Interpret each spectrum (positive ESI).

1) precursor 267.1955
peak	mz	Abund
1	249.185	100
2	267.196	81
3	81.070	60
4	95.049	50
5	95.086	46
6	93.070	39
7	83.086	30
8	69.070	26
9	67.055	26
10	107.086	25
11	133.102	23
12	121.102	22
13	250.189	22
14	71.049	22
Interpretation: Composition C16H27O3+; not identified further. Observed at 4.4 min.
Annotated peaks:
- 267.196 C16H27O3+ (precursor)
- 249.185 C16H25O2+
- 133.102 C10H13+
- 121.102 C9H13+
- 107.086 C8H11+
- 95.086 C7H11+
- 95.049 C6H7O+
- 93.070 C7H9+
- 83.086 C6H11+
- 81.070 C6H9+
- 71.049 C4H7O+
- 69.070 C5H9+
- 67.055 C5H7+

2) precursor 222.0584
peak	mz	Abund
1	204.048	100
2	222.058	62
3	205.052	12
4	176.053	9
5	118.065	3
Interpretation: Composition C11H12NO2S+; not identified further. Observed at 2.9 min.
Annotated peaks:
- 222.058 C11H12NO2S+ (precursor)
- 204.048 C11H10NOS+
- 176.053 C10H10NS+
Candidates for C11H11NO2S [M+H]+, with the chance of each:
- 4-(1,3-benzothiazol-2-yl)butanoic acid, O=C(O)CCCc1nc2ccccc2s1, p=25%
- something else, p=75%

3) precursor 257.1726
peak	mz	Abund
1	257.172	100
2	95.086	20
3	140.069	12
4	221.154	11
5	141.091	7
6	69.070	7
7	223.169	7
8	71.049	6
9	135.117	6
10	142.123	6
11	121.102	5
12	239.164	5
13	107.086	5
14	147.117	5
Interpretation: Ion C12H26NaO4+, likely [M+Na]+ of C12H26O4; structure open. Likely class: Organooxygen compounds. This ion alone may not settle the call. Observed at 3.8 min.
Annotated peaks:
- 257.172 C12H26NaO4+ (precursor)
- 147.117 C11H15+
- 141.091 C8H13O2+
- 135.117 C10H15+
- 121.102 C9H13+
- 107.086 C8H11+
- 95.086 C7H11+
- 71.049 C4H7O+
- 69.070 C5H9+

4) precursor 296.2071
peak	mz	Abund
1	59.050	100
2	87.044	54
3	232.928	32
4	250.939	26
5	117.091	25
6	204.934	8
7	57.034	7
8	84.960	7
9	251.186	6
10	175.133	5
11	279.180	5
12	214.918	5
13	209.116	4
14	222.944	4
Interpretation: Ion C13H30NO6+, likely [M+NH4]+ of C13H26O6; structure open. Observed at 3.0 min.
Annotated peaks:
- 279.180 C13H27O6+
- 251.186 C12H27O5+
- 175.133 C9H19O3+
- 117.091 C6H13O2+
- 87.044 C4H7O2+
- 59.050 C3H7O+
- 57.034 C3H5O+
Candidates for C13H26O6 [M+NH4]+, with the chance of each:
- CC(COC(C)COC(C)COC(C)CO)OC=O (in silico), p=9%
- CC(O)COC(C)COC(C)COC(C)COC=O (in silico), p=6%
- something else, p=85%

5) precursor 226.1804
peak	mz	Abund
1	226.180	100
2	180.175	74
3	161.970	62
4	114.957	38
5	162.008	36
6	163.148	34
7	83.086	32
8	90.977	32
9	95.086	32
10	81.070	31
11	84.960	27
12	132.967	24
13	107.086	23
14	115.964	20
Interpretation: Composition C13H24NO2+; not identified further. Observed at 3.7 min.
Annotated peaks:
- 226.180 C13H24NO2+ (precursor)
- 180.175 C12H22N+
- 163.148 C12H19+
- 107.086 C8H11+
- 95.086 C7H11+
- 83.086 C6H11+
- 81.070 C6H9+
Candidates, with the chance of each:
- 13-amino-13-oxotridecanoic acid, NC(=O)CCCCCCCCCCCC(=O)O as [M+H-H2O]+ (in silico), p=9%
- azacyclotetradecane-2,14-dione, O=C1CCCCCCCCCCCC(=O)N1 as [M+H]+, p=5%
- something else, p=86%

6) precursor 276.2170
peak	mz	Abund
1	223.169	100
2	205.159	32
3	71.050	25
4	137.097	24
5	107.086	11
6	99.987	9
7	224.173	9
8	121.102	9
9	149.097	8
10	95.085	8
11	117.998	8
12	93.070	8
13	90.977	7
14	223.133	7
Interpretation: Ion C14H30NO4+, likely [M+NH4]+ of C14H26O4; structure open. Observed at 3.2 min.
Annotated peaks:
- 223.169 C14H23O2+
- 205.159 C14H21O+
- 149.097 C10H13O+
- 137.097 C9H13O+
- 121.102 C9H13+
- 107.086 C8H11+
- 95.085 C7H11+
- 93.070 C7H9+
- 71.050 C4H7O+

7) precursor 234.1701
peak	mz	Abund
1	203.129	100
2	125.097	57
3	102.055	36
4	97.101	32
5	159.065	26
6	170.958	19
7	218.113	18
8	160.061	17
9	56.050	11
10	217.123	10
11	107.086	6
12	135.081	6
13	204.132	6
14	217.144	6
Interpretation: Composition C11H24NO4+; not identified further. Observed at 4.5 min.
Annotated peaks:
- 217.144 C11H21O4+
- 203.129 C10H19O4+
- 135.081 C9H11O+
- 125.097 C8H13O+
- 107.086 C8H11+
- 97.101 C7H13+

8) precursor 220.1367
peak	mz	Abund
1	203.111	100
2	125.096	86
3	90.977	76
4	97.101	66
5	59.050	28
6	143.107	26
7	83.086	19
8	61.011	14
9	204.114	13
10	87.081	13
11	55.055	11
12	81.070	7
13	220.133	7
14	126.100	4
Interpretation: Composition C10H22NO2S+; not identified further. Likely class: Lactones. Observed at 2.8 min.
Annotated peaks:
- 203.111 C10H19O2S+
- 143.107 C8H15O2+
- 125.096 C8H13O+
- 97.101 C7H13+
- 87.081 C5H11O+
- 83.086 C6H11+
- 81.070 C6H9+
- 61.011 C2H5S+
- 59.050 C3H7O+
- 55.055 C4H7+

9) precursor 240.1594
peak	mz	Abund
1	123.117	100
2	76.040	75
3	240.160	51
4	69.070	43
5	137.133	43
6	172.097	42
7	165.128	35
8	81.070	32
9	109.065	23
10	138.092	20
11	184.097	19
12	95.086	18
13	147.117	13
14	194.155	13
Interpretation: Ion C13H22NO3+, likely [M+H]+ of C13H21NO3; structure open. Likely class: Carboxylic acids and derivatives. Observed at 2.3 min.
Annotated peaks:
- 240.160 C13H22NO3+ (precursor)
- 194.155 C12H20NO+
- 184.097 C9H14NO3+
- 172.097 C8H14NO3+
- 165.128 C11H17O+
- 147.117 C11H15+
- 138.092 C8H12NO+
- 137.133 C10H17+
- 123.117 C9H15+
- 109.065 C7H9O+
- 95.086 C7H11+
- 81.070 C6H9+
- 76.040 C2H6NO2+
- 69.070 C5H9+
Candidates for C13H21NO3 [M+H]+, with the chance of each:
- CC(C)=CCCC(C)=CCC(=O)NCC(=O)O (in silico), p=10%
- C=C(C)C(CC=C(C)C)CC(=O)NCC(=O)O (in silico), p=4%
- something else, p=86%

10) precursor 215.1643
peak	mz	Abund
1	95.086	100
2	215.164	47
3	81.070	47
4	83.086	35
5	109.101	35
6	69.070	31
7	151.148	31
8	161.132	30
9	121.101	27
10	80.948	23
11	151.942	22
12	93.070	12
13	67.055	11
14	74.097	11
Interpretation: Ion C12H23O3+, likely [M+H]+ of C12H22O3; structure open. Observed at 4.0 min.
Annotated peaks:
- 215.164 C12H23O3+ (precursor)
- 161.132 C12H17+
- 151.148 C11H19+
- 121.101 C9H13+
- 109.101 C8H13+
- 95.086 C7H11+
- 93.070 C7H9+
- 83.086 C6H11+
- 81.070 C6H9+
- 69.070 C5H9+
- 67.055 C5H7+
Candidates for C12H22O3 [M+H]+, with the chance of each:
- 11-Oxododecanoic acid, CC(=O)CCCCCCCCCC(=O)O, p=10%
- something else, p=90%

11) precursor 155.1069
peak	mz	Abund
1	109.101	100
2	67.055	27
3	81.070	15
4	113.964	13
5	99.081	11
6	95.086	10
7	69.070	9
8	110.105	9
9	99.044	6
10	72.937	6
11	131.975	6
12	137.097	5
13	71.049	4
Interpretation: Composition C9H15O2+; not identified further. Possibly formed in the source. Observed at 2.4 min.
Annotated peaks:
- 137.097 C9H13O+
- 109.101 C8H13+
- 99.081 C6H11O+
- 99.044 C5H7O2+
- 95.086 C7H11+
- 81.070 C6H9+
- 71.049 C4H7O+
- 69.070 C5H9+
- 67.055 C5H7+

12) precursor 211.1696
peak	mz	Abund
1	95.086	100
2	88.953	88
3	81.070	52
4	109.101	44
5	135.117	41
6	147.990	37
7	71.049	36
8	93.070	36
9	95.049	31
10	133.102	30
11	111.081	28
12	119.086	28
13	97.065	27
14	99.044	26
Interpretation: Ion C13H23O2+, likely [M+H]+ of C13H22O2; structure open. Observed at 3.2 min.
Annotated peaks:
- 135.117 C10H15+
- 133.102 C10H13+
- 111.081 C7H11O+
- 109.101 C8H13+
- 99.044 C5H7O2+
- 97.065 C6H9O+
- 95.086 C7H11+
- 95.049 C6H7O+
- 93.070 C7H9+
- 81.070 C6H9+
- 71.049 C4H7O+

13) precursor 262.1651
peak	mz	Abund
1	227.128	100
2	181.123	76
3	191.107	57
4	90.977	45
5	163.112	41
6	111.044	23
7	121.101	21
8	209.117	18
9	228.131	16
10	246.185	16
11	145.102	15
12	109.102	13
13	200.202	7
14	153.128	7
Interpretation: Ion C12H24NO5+, likely [M+NH4]+ of C12H20O5; structure open. Observed at 3.0 min.
Annotated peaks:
- 227.128 C12H19O4+
- 209.117 C12H17O3+
- 191.107 C12H15O2+
- 181.123 C11H17O2+
- 163.112 C11H15O+
- 153.128 C10H17O+
- 145.102 C11H13+
- 121.101 C9H13+
- 111.044 C6H7O2+
- 109.102 C8H13+
Candidates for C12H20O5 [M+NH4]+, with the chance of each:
- 4-Oxododecanedioic acid, O=C(O)CCCCCCCC(=O)CCC(=O)O, p=30%
- 6-Oxododecanedioic acid, O=C(O)CCCCCC(=O)CCCCC(=O)O, p=4%
- something else, p=66%

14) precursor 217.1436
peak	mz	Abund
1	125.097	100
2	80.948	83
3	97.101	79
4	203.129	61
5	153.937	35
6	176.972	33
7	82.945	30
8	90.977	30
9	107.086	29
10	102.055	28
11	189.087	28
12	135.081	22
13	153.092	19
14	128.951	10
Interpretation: Composition C11H21O4+; not identified further. Observed at 4.5 min.
Annotated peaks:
- 203.129 C10H19O4+
- 153.092 C9H13O2+
- 135.081 C9H11O+
- 125.097 C8H13O+
- 107.086 C8H11+
- 97.101 C7H13+
Candidates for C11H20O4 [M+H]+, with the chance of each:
- Dimethyl azelate, COC(=O)CCCCCCCC(=O)OC, p=25%
- azelaic acid monoethyl ester, CCOC(=O)CCCCCCCC(=O)O, p=6%
- something else, p=69%

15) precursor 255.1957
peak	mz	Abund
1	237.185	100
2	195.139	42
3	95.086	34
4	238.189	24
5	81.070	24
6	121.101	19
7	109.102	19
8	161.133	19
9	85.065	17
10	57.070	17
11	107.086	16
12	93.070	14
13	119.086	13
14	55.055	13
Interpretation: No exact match. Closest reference: b-Caryophyllene oxide, C=C1CCC2OC2(C)CCC2C1CC2(C)C ([M+H]+ 221.1900), shifted by +34.0055 (+H2O2). (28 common, 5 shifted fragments) Ion C15H27O3+, neutral C15H26O3. The scaffold is a hypothesis. Observed at 4.3 min.
Annotated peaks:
- 237.185 C15H25O2+
- 195.139 C12H19O2+
- 161.133 C12H17+
- 121.101 C9H13+
- 119.086 C9H11+
- 109.102 C8H13+
- 107.086 C8H11+
- 95.086 C7H11+
- 93.070 C7H9+
- 85.065 C5H9O+
- 81.070 C6H9+
- 57.070 C4H9+

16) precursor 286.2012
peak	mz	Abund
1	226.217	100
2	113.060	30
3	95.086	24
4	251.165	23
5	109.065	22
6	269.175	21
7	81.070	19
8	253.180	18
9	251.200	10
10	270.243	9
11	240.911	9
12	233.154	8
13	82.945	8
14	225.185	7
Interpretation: Composition C15H28NO4+; not identified further. Observed at 4.2 min.
Annotated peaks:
- 269.175 C15H25O4+
- 251.165 C15H23O3+
- 233.154 C15H21O2+
- 225.185 C14H25O2+
- 113.060 C6H9O2+
- 109.065 C7H9O+
- 95.086 C7H11+
- 81.070 C6H9+

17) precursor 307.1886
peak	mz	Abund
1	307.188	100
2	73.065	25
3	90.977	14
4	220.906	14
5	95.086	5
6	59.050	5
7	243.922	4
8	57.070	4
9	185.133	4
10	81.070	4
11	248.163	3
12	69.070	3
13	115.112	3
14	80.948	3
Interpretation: Composition C16H28NaO4+; not identified further. This ion alone may not settle the call. Observed at 4.5 min.
Annotated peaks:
- 307.188 C16H28NaO4+ (precursor)
- 185.133 C14H17+
- 115.112 C7H15O+
- 95.086 C7H11+
- 81.070 C6H9+
- 73.065 C4H9O+
- 69.070 C5H9+
- 59.050 C3H7O+
- 57.070 C4H9+

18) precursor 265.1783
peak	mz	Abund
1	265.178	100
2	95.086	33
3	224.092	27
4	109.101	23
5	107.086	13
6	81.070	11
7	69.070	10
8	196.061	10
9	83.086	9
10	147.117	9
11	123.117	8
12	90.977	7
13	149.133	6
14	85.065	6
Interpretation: Composition C14H26NaO3+; not identified further. This ion alone may not settle the call. Observed at 4.8 min.
Annotated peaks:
- 265.178 C14H26NaO3+ (precursor)
- 149.133 C11H17+
- 147.117 C11H15+
- 123.117 C9H15+
- 109.101 C8H13+
- 107.086 C8H11+
- 95.086 C7H11+
- 85.065 C5H9O+
- 83.086 C6H11+
- 81.070 C6H9+
- 69.070 C5H9+

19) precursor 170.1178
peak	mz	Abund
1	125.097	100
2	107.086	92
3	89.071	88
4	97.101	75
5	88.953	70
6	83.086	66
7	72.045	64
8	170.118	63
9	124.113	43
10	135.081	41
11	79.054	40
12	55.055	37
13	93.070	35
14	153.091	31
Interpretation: Composition C9H16NO2+; not identified further. Observed at 2.1 min.
Annotated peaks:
- 170.118 C9H16NO2+ (precursor)
- 153.091 C9H13O2+
- 135.081 C9H11O+
- 125.097 C8H13O+
- 124.113 C8H14N+
- 107.086 C8H11+
- 97.101 C7H13+
- 93.070 C7H9+
- 83.086 C6H11+
- 79.054 C6H7+
- 72.045 C3H6NO+
- 55.055 C4H7+

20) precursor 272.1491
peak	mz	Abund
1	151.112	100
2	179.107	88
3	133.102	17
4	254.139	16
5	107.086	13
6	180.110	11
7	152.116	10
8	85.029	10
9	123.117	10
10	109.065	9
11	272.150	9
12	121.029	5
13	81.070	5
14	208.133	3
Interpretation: Ion C13H22NO5+, likely [M+H]+ of C13H21NO5; structure open. Likely class: Carboxylic acids and derivatives. Observed at 2.8 min.
Annotated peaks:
- 272.150 C13H22NO5+ (precursor)
- 254.139 C13H20NO4+
- 179.107 C11H15O2+
- 151.112 C10H15O+
- 133.102 C10H13+
- 123.117 C9H15+
- 121.029 C7H5O2+
- 109.065 C7H9O+
- 107.086 C8H11+
- 85.029 C4H5O2+
- 81.070 C6H9+

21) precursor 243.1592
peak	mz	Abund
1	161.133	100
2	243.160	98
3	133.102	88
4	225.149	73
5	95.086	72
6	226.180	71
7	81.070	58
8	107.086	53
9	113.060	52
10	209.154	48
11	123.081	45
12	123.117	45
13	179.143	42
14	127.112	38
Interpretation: Composition C13H23O4+; not identified further. Observed at 3.2 min.
Annotated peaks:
- 243.160 C13H23O4+ (precursor)
- 225.149 C13H21O3+
- 179.143 C12H19O+
- 161.133 C12H17+
- 133.102 C10H13+
- 127.112 C8H15O+
- 123.117 C9H15+
- 123.081 C8H11O+
- 113.060 C6H9O2+
- 107.086 C8H11+
- 95.086 C7H11+
- 81.070 C6H9+

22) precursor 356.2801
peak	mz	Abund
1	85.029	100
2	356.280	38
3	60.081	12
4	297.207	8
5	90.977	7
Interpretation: acylcarnitine; CAR 13:1; C20H37NO4; [M+H]+. Observed at 4.7 min.
Annotated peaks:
- 356.280 C20H38NO4+ (precursor)
- 297.207 C17H29O4+
- 85.029 C4H5O2+
- 60.081 C3H10N+

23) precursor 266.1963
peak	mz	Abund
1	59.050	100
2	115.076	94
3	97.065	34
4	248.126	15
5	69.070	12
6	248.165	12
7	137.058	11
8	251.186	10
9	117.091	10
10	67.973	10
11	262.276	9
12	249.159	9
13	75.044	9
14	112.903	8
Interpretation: Ion C12H28NO5+, likely [M+NH4]+ of C12H24O5; structure open. Likely class: Organooxygen compounds. Observed at 2.4 min.
Annotated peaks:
- 117.091 C6H13O2+
- 115.076 C6H11O2+
- 97.065 C6H9O+
- 75.044 C3H7O2+
- 69.070 C5H9+
- 59.050 C3H7O+

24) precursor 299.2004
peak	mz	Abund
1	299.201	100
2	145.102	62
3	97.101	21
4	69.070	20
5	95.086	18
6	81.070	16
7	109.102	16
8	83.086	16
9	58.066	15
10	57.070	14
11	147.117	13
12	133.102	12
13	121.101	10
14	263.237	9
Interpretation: Composition C20H27O2+; not identified further. Observed at 4.6 min.
Annotated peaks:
- 299.201 C20H27O2+ (precursor)
- 147.117 C11H15+
- 145.102 C11H13+
- 133.102 C10H13+
- 121.101 C9H13+
- 109.102 C8H13+
- 97.101 C7H13+
- 95.086 C7H11+
- 83.086 C6H11+
- 81.070 C6H9+
- 69.070 C5H9+
- 57.070 C4H9+

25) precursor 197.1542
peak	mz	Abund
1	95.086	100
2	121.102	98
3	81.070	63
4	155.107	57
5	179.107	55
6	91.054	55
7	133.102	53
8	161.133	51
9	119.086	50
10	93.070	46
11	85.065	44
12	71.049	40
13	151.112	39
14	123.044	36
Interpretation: Composition C12H21O2+; not identified further. Observed at 2.7 min.
Annotated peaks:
- 161.133 C12H17+
- 155.107 C9H15O2+
- 151.112 C10H15O+
- 133.102 C10H13+
- 121.102 C9H13+
- 119.086 C9H11+
- 95.086 C7H11+
- 93.070 C7H9+
- 91.054 C7H7+
- 85.065 C5H9O+
- 81.070 C6H9+
- 71.049 C4H7O+

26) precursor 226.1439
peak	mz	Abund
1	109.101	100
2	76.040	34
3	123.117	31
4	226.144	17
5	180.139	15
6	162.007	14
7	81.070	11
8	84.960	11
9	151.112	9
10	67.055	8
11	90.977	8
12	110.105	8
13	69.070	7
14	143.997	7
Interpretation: Ion C12H20NO3+, likely [M+H]+ of C12H19NO3; structure open. Likely class: Carboxylic acids and derivatives. Observed at 2.1 min.
Annotated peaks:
- 226.144 C12H20NO3+ (precursor)
- 180.139 C11H18NO+
- 151.112 C10H15O+
- 123.117 C9H15+
- 109.101 C8H13+
- 81.070 C6H9+
- 76.040 C2H6NO2+
- 69.070 C5H9+
- 67.055 C5H7+

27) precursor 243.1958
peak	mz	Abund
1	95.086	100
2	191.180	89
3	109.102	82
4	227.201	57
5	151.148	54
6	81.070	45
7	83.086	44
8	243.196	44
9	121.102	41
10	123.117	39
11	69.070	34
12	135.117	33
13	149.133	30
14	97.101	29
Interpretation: Composition C14H27O3+; not identified further. Observed at 4.8 min.
Annotated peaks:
- 243.196 C14H27O3+ (precursor)
- 151.148 C11H19+
- 149.133 C11H17+
- 123.117 C9H15+
- 121.102 C9H13+
- 109.102 C8H13+
- 97.101 C7H13+
- 95.086 C7H11+
- 83.086 C6H11+
- 81.070 C6H9+
- 69.070 C5H9+

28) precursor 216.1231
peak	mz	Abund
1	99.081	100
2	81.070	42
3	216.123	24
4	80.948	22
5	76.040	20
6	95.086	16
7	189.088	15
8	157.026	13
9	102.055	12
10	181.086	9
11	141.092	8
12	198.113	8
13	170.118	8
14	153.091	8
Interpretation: Ion C10H18NO4+, likely [M+H]+ of C10H17NO4; structure open. Likely class: Carboxylic acids and derivatives. Observed at 2.0 min.
Annotated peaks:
- 216.123 C10H18NO4+ (precursor)
- 198.113 C10H16NO3+
- 181.086 C10H13O3+
- 170.118 C9H16NO2+
- 153.091 C9H13O2+
- 141.092 C8H13O2+
- 102.055 C4H8NO2+
- 99.081 C6H11O+
- 95.086 C7H11+
- 81.070 C6H9+
- 76.040 C2H6NO2+
Candidates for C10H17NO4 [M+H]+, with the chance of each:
- CC1CCCC(CC(=O)NCC(=O)O)O1 (in silico), p=15%
- something else, p=85%

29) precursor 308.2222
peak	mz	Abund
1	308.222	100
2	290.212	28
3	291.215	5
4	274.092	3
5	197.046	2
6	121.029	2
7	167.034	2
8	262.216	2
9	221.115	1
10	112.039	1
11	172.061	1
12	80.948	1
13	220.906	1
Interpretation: Ion C18H30NO3+, likely [M+H]+ of C18H29NO3; structure open. Observed at 3.4 min.
Annotated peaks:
- 308.222 C18H30NO3+ (precursor)
- 290.212 C18H28NO2+
- 262.216 C17H28NO+
- 121.029 C7H5O2+
- 112.039 C5H6NO2+
Candidates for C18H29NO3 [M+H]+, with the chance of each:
- 1-hydroxy-12-(5-hydroxy-6-methylpyridin-2-yl)dodecan-6-one, Cc1nc(CCCCCCC(=O)CCCCCO)ccc1O, p=6%
- 12-(4-hydroxyanilino)dodecanoic acid, O=C(O)CCCCCCCCCCCNc1ccc(O)cc1, p=4%
- O=C(O)CC1(CN2CC3(CCCCC3)CC2=O)CCCCC1, p=3%
- something else, p=87%

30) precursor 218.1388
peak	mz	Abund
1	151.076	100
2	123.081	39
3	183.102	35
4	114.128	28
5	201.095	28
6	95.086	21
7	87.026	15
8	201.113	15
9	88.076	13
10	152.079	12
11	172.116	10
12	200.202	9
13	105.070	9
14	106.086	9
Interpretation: Composition C10H20NO4+; not identified further. Observed at 2.9 min.
Annotated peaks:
- 201.113 C10H17O4+
- 183.102 C10H15O3+
- 151.076 C9H11O2+
- 123.081 C8H11O+
- 105.070 C8H9+
- 95.086 C7H11+

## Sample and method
Source: Mus musculus
Mass spectrometer: Q Exactive
Time: 10 weeks
Material: blood plasma
Dataset: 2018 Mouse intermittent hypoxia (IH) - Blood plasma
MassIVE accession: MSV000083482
